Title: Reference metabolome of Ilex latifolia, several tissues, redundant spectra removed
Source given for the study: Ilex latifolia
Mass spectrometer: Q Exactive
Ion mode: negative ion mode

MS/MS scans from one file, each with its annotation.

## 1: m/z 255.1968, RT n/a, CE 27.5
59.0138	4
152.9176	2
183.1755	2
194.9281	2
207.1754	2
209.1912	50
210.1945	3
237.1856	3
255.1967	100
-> The ion is C15H27O3-.
Peak formulas, by exact mass: 59.0138: C2H3O2- loss of C13H24O | 209.1912: C14H25O- loss of CH2O2 | 237.1856: C15H25O2- loss of H2O | 255.1967: C15H27O3- precursor

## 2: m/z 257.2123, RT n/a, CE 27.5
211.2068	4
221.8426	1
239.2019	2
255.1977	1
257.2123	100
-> The ion is C15H29O3-. Class: Fatty Acyls.
Peak formulas, by exact mass: 211.2068: C14H27O- loss of CH2O2 | 239.2019: C15H27O2- loss of H2O | 257.2123: C15H29O3- precursor

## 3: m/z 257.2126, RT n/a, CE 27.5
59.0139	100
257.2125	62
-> The ion is C15H29O3-.
Peak formulas, by exact mass: 59.0139: C2H3O2- loss of C13H26O | 257.2125: C15H29O3- precursor

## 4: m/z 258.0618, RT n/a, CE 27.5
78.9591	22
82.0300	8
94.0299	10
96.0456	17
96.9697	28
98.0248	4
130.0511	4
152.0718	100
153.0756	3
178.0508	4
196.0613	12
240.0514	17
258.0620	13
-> Ion C10H12NO7-, likely [M-H]- of C10H13NO7; structure open.
Peak formulas, by exact mass: 82.0300: C4H4NO- loss of C6H8O6 | 94.0299: C5H4NO- loss of C5H8O6 | 96.0456: C5H6NO- loss of C5H6O6 | 152.0718: C8H10NO2- loss of C2H2O5 | 178.0508: C9H8NO3- loss of CH4O4 | 196.0613: C9H10NO4- loss of CH2O3 | 240.0514: C10H10NO6- loss of H2O | 258.0620: C10H12NO7- precursor

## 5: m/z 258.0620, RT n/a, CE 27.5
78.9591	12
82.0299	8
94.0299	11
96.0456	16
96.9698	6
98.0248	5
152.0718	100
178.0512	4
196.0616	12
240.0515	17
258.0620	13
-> Ion C10H12NO7-, likely [M-H]- of C10H13NO7; structure open.
Peak formulas, by exact mass: 82.0299: C4H4NO- loss of C6H8O6 | 94.0299: C5H4NO- loss of C5H8O6 | 96.0456: C5H6NO- loss of C5H6O6 | 98.0248: C4H4NO2- loss of C6H8O5 | 152.0718: C8H10NO2- loss of C2H2O5 | 178.0512: C9H8NO3- loss of CH4O4 | 196.0616: C9H10NO4- loss of CH2O3 | 240.0515: C10H10NO6- loss of H2O | 258.0620: C10H12NO7- precursor

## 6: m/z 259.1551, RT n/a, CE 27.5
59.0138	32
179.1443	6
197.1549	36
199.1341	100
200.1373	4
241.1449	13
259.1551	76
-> The ion is C13H23O5-.
Peak formulas, by exact mass: 59.0138: C2H3O2- | 179.1443: C12H19O- loss of CH4O4 | 197.1549: C12H21O2- loss of CH2O3 | 199.1341: C11H19O3- loss of C2H4O2 | 241.1449: C13H21O4- loss of H2O | 259.1551: C13H23O5- precursor

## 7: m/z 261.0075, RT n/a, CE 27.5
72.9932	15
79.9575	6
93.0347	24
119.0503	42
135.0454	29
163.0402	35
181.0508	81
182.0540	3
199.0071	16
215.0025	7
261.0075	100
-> The ion is C9H9O7S-.
Peak formulas, by exact mass: 72.9932: C2HO3- loss of C7H8O4S | 93.0347: C6H5O- loss of C3H4O6S | 119.0503: C8H7O- loss of CH2O6S | 135.0454: C8H7O2- loss of CH2O5S | 163.0402: C9H7O3- loss of H2O4S | 181.0508: C9H9O4- loss of SO3 | 199.0071: C8H7O4S- loss of CH2O3 | 215.0025: C8H7O5S- loss of CH2O2 | 261.0075: C9H9O7S- precursor

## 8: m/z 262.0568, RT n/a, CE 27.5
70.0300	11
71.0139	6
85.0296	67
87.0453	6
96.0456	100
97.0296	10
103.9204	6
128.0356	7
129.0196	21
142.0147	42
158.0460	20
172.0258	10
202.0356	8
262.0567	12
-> Ion C9H12NO8-, likely [M-H]- of C9H13NO8; structure open.
Ranked candidates for C9H13NO8 [M-H]-: 0.27 Ascorbalamic acid, O=C(O)C1CC(O)(C2(O)OCC(O)C2O)C(=O)N1 | 0.05 O=C1NC(=O)C(C2OC(CO)C(O)C(O)C2O)O1 | 0.68 not listed
Peak formulas, by exact mass: 70.0300: C3H4NO- loss of C6H8O7 | 71.0139: C3H3O2- loss of C6H9NO6 | 85.0296: C4H5O2- loss of C5H7NO6 | 87.0453: C4H7O2- loss of C5H5NO6 | 96.0456: C5H6NO- loss of C4H6O7 | 97.0296: C5H5O2- loss of C4H7NO6 | 128.0356: C5H6NO3- loss of C4H6O5 | 129.0196: C5H5O4- loss of C4H7NO4 | 142.0147: C5H4NO4- loss of C4H8O4 | 158.0460: C6H8NO4- loss of C3H4O4 | 172.0258: C6H6NO5- loss of C3H6O3 | 202.0356: C7H8NO6- loss of C2H4O2 | 262.0567: C9H12NO8- precursor

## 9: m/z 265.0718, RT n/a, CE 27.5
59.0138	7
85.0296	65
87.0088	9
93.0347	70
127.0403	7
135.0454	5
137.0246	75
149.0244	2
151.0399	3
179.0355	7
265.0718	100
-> Ion C13H13O6-, likely [M-H]- of C13H14O6; structure open.
Ranked candidates for C13H14O6 [M-H]-: 0.10 O=C(OC1COC2C(O)COC12)c1ccc(O)cc1 | 0.90 not listed
Peak formulas, by exact mass: 59.0138: C2H3O2- | 85.0296: C4H5O2- loss of C9H8O4 | 87.0088: C3H3O3- loss of C10H10O3 | 93.0347: C6H5O- loss of C7H8O5 | 127.0403: C6H7O3- loss of C7H6O3 | 135.0454: C8H7O2- loss of C5H6O4 | 137.0246: C7H5O3- loss of C6H8O3 | 151.0399: C8H7O3- loss of C5H6O3 | 179.0355: C9H7O4- loss of C4H6O2 | 265.0718: C13H13O6- precursor

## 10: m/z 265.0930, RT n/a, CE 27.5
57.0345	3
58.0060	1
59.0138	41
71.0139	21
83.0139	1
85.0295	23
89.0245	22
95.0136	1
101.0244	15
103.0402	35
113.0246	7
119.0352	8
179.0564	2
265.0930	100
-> Ion C10H17O8-, likely [M-H]- of C10H18O8; structure open. Class: Organooxygen compounds.
Ranked candidates for C10H18O8 [M-H]-: 0.23 CC(C)(OC1OC(CO)C(O)C(O)C1O)C(=O)O | 0.77 not listed
Peak formulas, by exact mass: 57.0345: C3H5O- | 59.0138: C2H3O2- | 71.0139: C3H3O2- loss of C7H14O6 | 85.0295: C4H5O2- loss of C6H12O6 | 89.0245: C3H5O3- loss of C7H12O5 | 101.0244: C4H5O3- loss of C6H12O5 | 103.0402: C4H7O3- loss of C6H10O5 | 113.0246: C5H5O3- loss of C5H12O5 | 119.0352: C4H7O4- loss of C6H10O4 | 179.0564: C6H11O6- loss of C4H6O2 | 265.0930: C10H17O8- precursor

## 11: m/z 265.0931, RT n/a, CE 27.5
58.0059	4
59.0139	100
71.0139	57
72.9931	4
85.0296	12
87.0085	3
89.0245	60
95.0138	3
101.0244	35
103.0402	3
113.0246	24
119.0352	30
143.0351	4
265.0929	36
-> Ion C10H17O8-, likely [M-H]- of C10H18O8; structure open. Class: Organooxygen compounds.
Ranked candidates for C10H18O8 [M-H]-: 0.23 CC(C)(OC1OC(CO)C(O)C(O)C1O)C(=O)O | 0.77 not listed
Peak formulas, by exact mass: 59.0139: C2H3O2- | 71.0139: C3H3O2- loss of C7H14O6 | 72.9931: C2HO3- loss of C8H16O5 | 85.0296: C4H5O2- loss of C6H12O6 | 89.0245: C3H5O3- loss of C7H12O5 | 101.0244: C4H5O3- loss of C6H12O5 | 113.0246: C5H5O3- loss of C5H12O5 | 119.0352: C4H7O4- loss of C6H10O4 | 143.0351: C6H7O4- loss of C4H10O4 | 265.0929: C10H17O8- precursor

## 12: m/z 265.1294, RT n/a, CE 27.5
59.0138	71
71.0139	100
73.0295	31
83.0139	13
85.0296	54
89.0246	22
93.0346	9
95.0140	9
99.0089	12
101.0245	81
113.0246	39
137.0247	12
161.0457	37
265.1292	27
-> The ion is C11H21O7-.
Peak formulas, by exact mass: 59.0138: C2H3O2- | 71.0139: C3H3O2- loss of C8H18O5 | 73.0295: C3H5O2- loss of C8H16O5 | 83.0139: C4H3O2- loss of C7H18O5 | 85.0296: C4H5O2- loss of C7H16O5 | 89.0246: C3H5O3- loss of C8H16O4 | 93.0346: C6H5O- loss of C5H16O6 | 95.0140: C5H3O2- loss of C6H18O5 | 99.0089: C4H3O3- loss of C7H18O4 | 101.0245: C4H5O3- loss of C7H16O4 | 113.0246: C5H5O3- loss of C6H16O4 | 137.0247: C7H5O3- loss of C4H16O4 | 161.0457: C6H9O5- loss of C5H12O2 | 265.1292: C11H21O7- precursor
